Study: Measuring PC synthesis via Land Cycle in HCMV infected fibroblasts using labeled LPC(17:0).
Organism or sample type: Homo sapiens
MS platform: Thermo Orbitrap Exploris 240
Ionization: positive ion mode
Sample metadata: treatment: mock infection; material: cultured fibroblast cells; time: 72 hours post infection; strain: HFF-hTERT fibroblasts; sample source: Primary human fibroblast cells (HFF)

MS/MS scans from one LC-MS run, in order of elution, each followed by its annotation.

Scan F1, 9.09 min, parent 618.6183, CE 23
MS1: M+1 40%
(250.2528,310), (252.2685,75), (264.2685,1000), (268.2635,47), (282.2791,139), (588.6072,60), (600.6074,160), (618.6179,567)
Main product ions: 600.6074 C41H78NO+, 588.6072 C40H78NO+, 282.2791 C18H36NO+, 264.2685 C18H34N+, 252.2685 C17H34N+, 250.2528 C17H32N+. The ion is C41H80NO2+. Likely class: Sphingolipids.

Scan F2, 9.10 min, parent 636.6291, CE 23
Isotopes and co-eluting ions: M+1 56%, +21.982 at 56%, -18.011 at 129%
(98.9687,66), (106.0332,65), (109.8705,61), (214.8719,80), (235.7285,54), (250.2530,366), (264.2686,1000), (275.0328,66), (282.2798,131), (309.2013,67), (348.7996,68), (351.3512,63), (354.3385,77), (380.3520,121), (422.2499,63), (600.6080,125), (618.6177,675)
Peaks explained: 618.6177 C41H80NO2+, 264.2686 C18H34N+, 250.2530 C17H32N+. Lipid: Cer 41:1;O2 (C41H81NO3, [M+H]+).

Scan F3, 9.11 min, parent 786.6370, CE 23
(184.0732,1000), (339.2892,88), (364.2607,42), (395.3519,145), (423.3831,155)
Fragments: 423.3831 C27H51O3+, 184.0732 C5H15NO4P+. Ion C45H89NO7P+, likely [M+H]+ of C45H88NO7P; structure open. Likely class: Glycerophospholipids.

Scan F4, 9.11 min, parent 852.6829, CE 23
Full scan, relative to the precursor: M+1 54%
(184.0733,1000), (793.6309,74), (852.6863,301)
Level 3: PC O-42:4 | C50H94NO7P | [M+H]+.

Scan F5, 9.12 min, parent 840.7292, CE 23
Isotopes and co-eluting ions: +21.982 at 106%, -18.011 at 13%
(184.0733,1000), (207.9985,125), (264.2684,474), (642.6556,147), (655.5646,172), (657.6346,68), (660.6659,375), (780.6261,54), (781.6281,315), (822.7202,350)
Fragments: 822.7202 C50H96NO7+, 660.6659 C44H86NO2+, 642.6556 C44H84NO+, 264.2684 C18H34N+. Lipid: HexCer 18:1;O2/26:0 (C50H97NO8, [M+H]+). Double-bond positions are not determined.

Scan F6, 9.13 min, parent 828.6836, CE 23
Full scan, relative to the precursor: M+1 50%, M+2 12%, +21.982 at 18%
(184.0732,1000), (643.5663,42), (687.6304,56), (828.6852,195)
ether phosphatidylcholine; PC O-40:2; C48H94NO7P; [M+H]+.

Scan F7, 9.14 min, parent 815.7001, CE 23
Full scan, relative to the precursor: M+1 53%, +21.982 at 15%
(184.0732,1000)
Lipid SM 42:1;O2 (C47H95N2O6P, [M+H]+); chains and positions are not fixed.

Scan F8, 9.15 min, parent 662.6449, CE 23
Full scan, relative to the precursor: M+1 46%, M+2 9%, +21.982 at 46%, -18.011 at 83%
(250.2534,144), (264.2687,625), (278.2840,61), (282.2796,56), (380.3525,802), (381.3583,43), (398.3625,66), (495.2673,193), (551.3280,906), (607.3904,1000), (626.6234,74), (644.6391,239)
Fragments: 626.6234 C43H80NO+, 398.3625 C24H48NO3+, 380.3525 C24H46NO2+, 278.2840 C19H36N+, 264.2687 C18H34N+, 250.2534 C17H32N+. Cer 18:1;O2/25:1, C43H83NO3, [M+H]+; ceramide by its class-specific fragments. Double-bond positions are not determined.

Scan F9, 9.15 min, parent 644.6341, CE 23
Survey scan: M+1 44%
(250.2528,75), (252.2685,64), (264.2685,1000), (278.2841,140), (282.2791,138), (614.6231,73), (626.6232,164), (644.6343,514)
Assigned ions: 626.6232 C43H80NO+, 614.6231 C42H80NO+, 282.2791 C18H36NO+, 278.2841 C19H36N+, 264.2685 C18H34N+, 250.2528 C17H32N+. The ion is C43H82NO2+. Likely class: Sphingolipids.

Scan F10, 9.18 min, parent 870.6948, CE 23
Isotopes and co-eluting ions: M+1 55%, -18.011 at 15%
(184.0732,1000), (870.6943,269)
Ion C50H97NO8P+, likely [M+H]+ of C50H96NO8P; structure open. Likely class: Glycerophospholipids.

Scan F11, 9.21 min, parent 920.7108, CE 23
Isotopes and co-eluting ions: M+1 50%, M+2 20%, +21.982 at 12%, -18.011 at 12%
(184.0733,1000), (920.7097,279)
Fragments are those of a phosphatidylcholine. Mass fits PC 46:5, C54H98NO8P, as [M+H]+.

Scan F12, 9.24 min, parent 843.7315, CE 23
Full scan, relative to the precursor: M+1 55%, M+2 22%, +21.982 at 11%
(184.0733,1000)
Ion C49H100N2O6P+, likely [M+H]+ of C49H99N2O6P; structure open. Likely class: Sphingolipids.
